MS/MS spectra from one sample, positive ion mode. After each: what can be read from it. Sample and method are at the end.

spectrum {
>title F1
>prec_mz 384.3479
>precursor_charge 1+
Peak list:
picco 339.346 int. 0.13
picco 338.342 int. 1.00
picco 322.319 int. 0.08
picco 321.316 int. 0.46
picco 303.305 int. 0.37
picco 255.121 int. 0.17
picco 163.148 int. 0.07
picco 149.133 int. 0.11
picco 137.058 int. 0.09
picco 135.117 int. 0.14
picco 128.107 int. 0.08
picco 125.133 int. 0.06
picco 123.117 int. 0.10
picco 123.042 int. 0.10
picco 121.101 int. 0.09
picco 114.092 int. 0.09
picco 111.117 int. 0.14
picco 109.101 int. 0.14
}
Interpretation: Likely formula C23H45NO3 ([M+H]+, ion C23H46NO3+). tR 8.5 min.

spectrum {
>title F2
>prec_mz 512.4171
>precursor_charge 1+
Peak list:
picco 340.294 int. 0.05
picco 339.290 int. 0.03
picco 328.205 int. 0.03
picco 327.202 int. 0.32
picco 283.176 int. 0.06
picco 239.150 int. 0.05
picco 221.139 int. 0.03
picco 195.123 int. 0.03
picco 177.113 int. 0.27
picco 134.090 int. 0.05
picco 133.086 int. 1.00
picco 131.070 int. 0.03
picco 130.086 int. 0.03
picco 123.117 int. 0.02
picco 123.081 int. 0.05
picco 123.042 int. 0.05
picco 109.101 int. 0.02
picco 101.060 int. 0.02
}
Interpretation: Peaks explained: 327.202 C14H31O8+, 283.176 C12H27O7+, 177.113 C8H17O4+, 133.086 C6H13O3+. Likely formula C26H54O8 ([M+NH4]+, ion C26H58NO8+). Class: Organooxygen compounds. tR 7.8 min.
Possible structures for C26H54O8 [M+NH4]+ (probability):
  Dodecylheptaglycol, CCCCCCCCCCCCOCCOCCOCCOCCOCCOCCOCCO 0.38
  CCCCCCCCCCC(C)OCCOCCOCCOCCOCCOCCOCCO (in silico) 0.04
  CCCCCCCC(CCCC)OCCOCCOCCOCCOCCOCCOCCO 0.04
  other 0.54

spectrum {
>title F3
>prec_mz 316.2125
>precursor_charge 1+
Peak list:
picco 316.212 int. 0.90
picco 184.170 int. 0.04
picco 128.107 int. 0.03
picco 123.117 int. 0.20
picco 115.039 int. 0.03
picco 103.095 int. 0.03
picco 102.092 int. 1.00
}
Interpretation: Assigned ions: 123.117 C9H15+, 102.092 C5H12NO+. Likely formula C16H29NO5 ([M+H]+, ion C16H30NO5+). Class: Fatty Acyls. tR 1.8 min.
Possible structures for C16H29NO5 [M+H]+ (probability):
  COC(=O)CCC(=O)OCCN1C(C)(C)CC(O)CC1(C)C 0.11
  CC1(C)CC(OC(=O)CCCC(=O)O)CC(C)(C)N1CCO (in silico) 0.03
  COC(=O)CCC(=O)OC1CC(C)(C)N(CCO)C(C)(C)C1 (in silico) 0.03
  other 0.83

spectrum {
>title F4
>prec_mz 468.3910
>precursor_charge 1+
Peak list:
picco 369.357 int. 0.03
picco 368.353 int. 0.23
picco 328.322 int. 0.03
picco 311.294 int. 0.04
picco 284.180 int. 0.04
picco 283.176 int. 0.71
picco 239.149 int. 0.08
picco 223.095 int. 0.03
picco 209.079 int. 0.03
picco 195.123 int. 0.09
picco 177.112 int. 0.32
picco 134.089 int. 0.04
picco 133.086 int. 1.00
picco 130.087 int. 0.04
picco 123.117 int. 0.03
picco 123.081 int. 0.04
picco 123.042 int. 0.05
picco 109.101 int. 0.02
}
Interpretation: Ion formula C24H54NO7+; adduct and structure open. Class: Organooxygen compounds. tR 7.8 min.

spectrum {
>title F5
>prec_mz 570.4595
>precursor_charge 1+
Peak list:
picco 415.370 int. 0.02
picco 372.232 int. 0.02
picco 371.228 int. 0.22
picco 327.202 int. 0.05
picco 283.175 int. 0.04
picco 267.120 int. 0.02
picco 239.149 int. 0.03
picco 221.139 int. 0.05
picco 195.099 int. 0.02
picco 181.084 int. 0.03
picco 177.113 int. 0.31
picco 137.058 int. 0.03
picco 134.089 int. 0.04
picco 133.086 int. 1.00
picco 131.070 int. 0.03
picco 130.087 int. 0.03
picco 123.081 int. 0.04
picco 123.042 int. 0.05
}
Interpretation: Fragments: 371.228 C16H35O9+, 177.113 C8H17O4+, 133.086 C6H13O3+. Likely formula C29H60O9 ([M+NH4]+, ion C29H64NO9+). tR 8.0 min.
Possible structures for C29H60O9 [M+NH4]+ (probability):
  CCCCCCCCCCCC(C)OCCOCCOCCOCCOCCOCCOCCOCCO 0.27
  CCCCCCCCCCCCCOCCOCCOCCOCCOCCOCCOCCOCCO 0.18
  other 0.55

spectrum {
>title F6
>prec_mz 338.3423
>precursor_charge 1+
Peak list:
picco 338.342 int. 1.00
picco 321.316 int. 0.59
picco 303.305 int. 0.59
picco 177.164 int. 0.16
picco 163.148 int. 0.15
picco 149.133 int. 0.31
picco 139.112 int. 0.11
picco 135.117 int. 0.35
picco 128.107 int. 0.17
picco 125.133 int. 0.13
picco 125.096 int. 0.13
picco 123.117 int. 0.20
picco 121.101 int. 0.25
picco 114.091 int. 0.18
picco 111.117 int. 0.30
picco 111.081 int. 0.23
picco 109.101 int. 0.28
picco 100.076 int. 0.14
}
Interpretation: The precursor loses H3N (ammonia) to 321.316. Tentative: FA 22:1 amide (C22H43NO, [M+H]+). tR 8.9 min.

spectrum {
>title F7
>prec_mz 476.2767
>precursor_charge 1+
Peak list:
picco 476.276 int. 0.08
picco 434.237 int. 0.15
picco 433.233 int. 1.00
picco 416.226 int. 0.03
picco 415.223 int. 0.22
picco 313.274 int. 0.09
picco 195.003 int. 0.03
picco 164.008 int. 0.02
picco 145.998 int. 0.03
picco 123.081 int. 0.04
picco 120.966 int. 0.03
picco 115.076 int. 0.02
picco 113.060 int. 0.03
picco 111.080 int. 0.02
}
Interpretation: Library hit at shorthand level: LPE 16:0 | C21H44NO7P | [M+Na]+. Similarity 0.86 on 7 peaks. tR 7.2 min.

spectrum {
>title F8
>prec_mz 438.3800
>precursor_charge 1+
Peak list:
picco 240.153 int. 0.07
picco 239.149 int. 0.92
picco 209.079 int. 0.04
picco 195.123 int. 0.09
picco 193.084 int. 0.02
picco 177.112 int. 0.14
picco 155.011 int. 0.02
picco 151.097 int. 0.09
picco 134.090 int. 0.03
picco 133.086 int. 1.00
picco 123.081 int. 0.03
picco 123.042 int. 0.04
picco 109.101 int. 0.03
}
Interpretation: Likely formula C23H48O6 ([M+NH4]+, ion C23H52NO6+). Class: Organooxygen compounds. tR 8.1 min.
Possible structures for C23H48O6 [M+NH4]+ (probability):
  2-[2-[2-[2-(2-tridecoxyethoxy)ethoxy]ethoxy]ethoxy]ethanol, CCCCCCCCCCCCCOCCOCCOCCOCCOCCO 0.13
  CCCCCCCCCCCC(C)OCCOCCOCCOCCOCCO (in silico) 0.12
  other 0.75

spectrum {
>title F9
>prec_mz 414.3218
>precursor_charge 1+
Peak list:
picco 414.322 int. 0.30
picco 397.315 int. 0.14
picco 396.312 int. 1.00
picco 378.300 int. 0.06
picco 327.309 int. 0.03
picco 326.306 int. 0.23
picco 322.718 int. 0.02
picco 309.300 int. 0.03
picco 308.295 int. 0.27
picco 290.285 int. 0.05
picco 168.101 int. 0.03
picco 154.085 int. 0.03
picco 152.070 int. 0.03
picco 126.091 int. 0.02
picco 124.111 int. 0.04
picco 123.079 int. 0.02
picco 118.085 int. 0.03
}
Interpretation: Likely formula C23H43NO5 ([M+H]+, ion C23H44NO5+). tR 6.0 min.

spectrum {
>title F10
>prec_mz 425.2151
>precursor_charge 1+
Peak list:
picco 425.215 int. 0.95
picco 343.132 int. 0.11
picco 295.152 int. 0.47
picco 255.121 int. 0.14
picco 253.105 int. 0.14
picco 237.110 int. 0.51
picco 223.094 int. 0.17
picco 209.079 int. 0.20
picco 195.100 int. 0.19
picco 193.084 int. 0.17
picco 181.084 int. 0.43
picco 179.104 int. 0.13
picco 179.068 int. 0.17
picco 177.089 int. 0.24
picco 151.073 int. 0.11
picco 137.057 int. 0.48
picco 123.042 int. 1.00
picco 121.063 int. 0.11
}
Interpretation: Fragment formulas: 295.152 C14H24NaO5+, 237.110 C11H18NaO4+, 137.057 C6H10NaO2+, 123.042 C5H8NaO2+. Likely formula C20H34O8 ([M+Na]+, ion C20H34NaO8+). tR 10.8 min.

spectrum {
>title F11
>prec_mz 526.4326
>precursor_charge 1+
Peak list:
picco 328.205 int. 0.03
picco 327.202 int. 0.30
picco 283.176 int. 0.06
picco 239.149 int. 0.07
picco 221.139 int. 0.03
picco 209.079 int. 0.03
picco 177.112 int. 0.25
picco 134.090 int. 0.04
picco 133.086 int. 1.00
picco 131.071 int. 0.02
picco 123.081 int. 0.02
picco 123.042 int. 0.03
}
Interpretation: Likely formula C27H56O8 ([M+NH4]+, ion C27H60NO8+). tR 8.0 min.
Possible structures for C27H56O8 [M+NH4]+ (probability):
  CCCCCCCCCCCCCOCCOCCOCCOCCOCCOCCOCCO 0.17
  CCCCCCCCCCCC(C)OCCOCCOCCOCCOCCOCCOCCO (in silico) 0.09
  other 0.74

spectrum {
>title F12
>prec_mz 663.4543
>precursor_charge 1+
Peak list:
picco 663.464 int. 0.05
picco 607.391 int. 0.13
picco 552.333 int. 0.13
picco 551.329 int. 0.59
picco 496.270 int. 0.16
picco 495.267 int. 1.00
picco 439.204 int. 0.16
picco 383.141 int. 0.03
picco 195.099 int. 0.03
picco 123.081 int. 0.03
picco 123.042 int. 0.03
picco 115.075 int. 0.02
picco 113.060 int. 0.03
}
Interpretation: C42H63O4P, seen as [M+H]+. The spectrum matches Tris(2,4-di-tert-butylphenyl)phosphate, CC(C)(C)c1ccc(OP(=O)(Oc2ccc(C(C)(C)C)cc2C(C)(C)C)Oc2ccc(C(C)(C)C)cc2C(C)(C)C)c(C(C)(C)C)c1 (MSI level 2). (Organic acids and derivatives / Organic phosphoric acids and derivatives). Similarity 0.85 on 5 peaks. tR 8.4 min.

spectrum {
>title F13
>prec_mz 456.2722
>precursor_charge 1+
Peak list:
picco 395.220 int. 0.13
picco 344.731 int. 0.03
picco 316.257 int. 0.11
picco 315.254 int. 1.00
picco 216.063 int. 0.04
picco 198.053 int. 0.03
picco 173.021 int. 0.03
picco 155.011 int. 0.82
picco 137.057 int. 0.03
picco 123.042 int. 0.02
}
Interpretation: Fragment formulas: 315.254 C18H35O4+, 155.011 C3H8O5P+. Ion formula C20H43NO8P+; adduct and structure open. Class: Glycerophospholipids. tR 6.3 min.

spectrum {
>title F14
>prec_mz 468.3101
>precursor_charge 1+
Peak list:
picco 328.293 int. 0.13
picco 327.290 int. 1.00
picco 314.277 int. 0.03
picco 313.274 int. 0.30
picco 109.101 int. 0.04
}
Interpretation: Peaks explained: 327.290 C20H39O3+, 313.274 C19H37O3+. Level 3: LPE 17:0 | C22H46NO7P | [M+H]+. tR 7.3 min.

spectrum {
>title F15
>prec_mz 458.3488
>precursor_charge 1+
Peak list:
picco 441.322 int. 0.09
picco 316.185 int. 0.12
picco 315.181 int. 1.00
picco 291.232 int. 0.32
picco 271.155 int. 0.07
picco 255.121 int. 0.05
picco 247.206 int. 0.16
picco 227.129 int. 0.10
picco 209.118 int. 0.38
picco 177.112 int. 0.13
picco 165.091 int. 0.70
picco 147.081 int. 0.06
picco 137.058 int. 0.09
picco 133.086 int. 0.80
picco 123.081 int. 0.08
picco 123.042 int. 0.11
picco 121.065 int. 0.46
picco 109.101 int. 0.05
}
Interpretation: Fragments: 315.181 C16H27O6+, 165.091 C10H13O2+. Likely formula C25H44O6 ([M+NH4]+, ion C25H48NO6+). Class: Benzene and substituted derivatives. tR 7.7 min.
Possible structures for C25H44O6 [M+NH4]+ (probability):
  CCCCCCC(C)(C)c1ccc(OCCOCCOCCOCCOCCO)cc1 0.43
  CCCCCCCCCc1ccc(OCCOCCOCCOCCOCCO)cc1 0.11
  CCCCCC(C)(CC)c1ccc(OCCOCCOCCOCCOCCO)cc1 0.04
  CCC(C)CCC(CC)c1ccc(OCCOCCOCCOCCOCCO)cc1 0.04
  other 0.38

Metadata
Species: Streptomyces sp.
Acquired on: Q Exactive
Study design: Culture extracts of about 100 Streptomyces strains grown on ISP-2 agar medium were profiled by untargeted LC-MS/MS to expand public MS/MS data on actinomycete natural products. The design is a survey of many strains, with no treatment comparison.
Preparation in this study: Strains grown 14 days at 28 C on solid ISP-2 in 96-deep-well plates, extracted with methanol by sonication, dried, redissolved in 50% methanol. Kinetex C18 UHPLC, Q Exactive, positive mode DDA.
Material: culture extract
Extract: methanol
Method: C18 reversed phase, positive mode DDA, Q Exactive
Time: 14 days
Medium: ISP-2 agar
Dataset: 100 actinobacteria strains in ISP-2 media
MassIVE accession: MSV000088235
